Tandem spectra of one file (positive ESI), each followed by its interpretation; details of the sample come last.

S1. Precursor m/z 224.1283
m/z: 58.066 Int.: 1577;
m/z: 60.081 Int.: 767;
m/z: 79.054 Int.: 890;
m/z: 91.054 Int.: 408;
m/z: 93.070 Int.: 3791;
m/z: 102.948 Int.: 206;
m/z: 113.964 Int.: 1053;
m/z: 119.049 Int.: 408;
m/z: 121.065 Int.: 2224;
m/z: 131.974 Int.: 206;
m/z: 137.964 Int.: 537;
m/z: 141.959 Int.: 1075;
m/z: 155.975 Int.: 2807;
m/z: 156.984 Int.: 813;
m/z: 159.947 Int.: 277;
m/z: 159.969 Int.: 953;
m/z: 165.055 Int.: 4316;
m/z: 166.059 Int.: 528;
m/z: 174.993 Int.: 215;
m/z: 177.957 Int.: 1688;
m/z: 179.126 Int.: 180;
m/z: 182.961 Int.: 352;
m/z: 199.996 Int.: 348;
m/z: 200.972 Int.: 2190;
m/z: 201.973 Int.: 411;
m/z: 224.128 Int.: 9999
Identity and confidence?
Assigned ions: 165.055 C9H9O3+, 121.065 C8H9O+, 93.070 C7H9+, 79.054 C6H7+, 60.081 C3H10N+, 58.066 C3H8N+. The ion is C12H18NO3+. Retention time: 0.2 min.

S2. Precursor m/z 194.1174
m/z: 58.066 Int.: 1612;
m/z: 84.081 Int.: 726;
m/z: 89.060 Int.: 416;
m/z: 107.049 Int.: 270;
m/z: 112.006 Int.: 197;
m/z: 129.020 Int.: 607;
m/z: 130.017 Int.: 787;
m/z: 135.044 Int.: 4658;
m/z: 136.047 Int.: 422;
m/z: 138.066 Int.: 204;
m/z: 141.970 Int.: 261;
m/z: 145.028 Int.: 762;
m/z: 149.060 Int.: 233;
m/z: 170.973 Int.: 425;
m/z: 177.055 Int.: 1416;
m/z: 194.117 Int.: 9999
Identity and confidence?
The ion is C11H16NO2+. Retention time: 0.2 min.
Candidates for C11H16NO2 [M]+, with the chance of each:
  0.30 (4-carboxyphenyl)methyl-trimethylazanium, C[N+](C)(C)Cc1ccc(C(=O)O)cc1
  0.04 (3-carboxyphenyl)methyl-trimethylazanium, C[N+](C)(C)Cc1cccc(C(=O)O)c1
  0.66 other

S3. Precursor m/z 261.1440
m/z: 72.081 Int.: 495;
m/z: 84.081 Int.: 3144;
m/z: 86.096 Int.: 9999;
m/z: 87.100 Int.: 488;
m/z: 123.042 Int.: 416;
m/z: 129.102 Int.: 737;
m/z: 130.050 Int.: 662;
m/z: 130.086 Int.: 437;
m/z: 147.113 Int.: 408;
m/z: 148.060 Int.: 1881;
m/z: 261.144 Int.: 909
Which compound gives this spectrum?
Characteristic ions: 86.096 leucine/isoleucine immonium. Neutral formula C11H20N2O5 ([M+H]+); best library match Leu-Glu, SMILES CC(C)CC(N)C(=O)NC(CCC(=O)O)C(=O)O. No standard was run, so an isomer is possible. (Carboxylic acids and derivatives). Retention time: 0.4 min.

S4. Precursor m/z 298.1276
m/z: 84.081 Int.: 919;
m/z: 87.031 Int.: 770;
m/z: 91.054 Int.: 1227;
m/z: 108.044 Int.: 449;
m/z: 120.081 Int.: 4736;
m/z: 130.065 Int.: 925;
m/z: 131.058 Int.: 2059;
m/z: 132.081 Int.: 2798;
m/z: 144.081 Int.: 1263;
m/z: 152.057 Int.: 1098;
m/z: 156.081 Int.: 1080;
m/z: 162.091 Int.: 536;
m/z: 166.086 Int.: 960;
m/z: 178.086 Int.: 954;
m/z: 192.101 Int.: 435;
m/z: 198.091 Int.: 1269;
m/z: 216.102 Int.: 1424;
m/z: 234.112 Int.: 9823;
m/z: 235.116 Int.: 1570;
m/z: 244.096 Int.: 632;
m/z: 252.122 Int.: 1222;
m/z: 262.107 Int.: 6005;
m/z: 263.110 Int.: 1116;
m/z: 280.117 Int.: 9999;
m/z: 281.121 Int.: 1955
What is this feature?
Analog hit: a known compound | O=CC(NC(Cc1ccccc1)C(=O)O)C(O)C(O)C(O)CO | [M+H]+ | delta -30.0106 | -CH2O. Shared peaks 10, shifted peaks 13. Ion C14H20NO6+, neutral C14H19NO6. The formula is firmer than the structure. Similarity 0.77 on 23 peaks. Retention time: 0.6 min.

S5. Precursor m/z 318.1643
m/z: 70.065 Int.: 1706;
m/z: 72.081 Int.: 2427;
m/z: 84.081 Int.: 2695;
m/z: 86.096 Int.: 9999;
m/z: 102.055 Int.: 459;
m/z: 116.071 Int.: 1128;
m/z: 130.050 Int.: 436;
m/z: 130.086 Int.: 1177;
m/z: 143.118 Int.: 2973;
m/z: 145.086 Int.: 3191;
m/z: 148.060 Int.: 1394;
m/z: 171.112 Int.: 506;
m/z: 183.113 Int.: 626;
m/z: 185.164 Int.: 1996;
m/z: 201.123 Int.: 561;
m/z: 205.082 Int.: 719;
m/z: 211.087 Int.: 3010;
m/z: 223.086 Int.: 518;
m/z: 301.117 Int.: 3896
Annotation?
Assigned ions: 145.086 C7H13O3+, 86.096 C5H12N+. Likely formula C13H23N3O6 ([M+H]+, ion C13H24N3O6+). Retention time: 0.6 min.

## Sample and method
Organism: Mus musculus
MS platform: Q Exactive
Material: feces
Method: C18 UHPLC, Q Exactive, positive mode
Strain: C57BL/6N
Project: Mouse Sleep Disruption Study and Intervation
Tags: Sleep Disruption
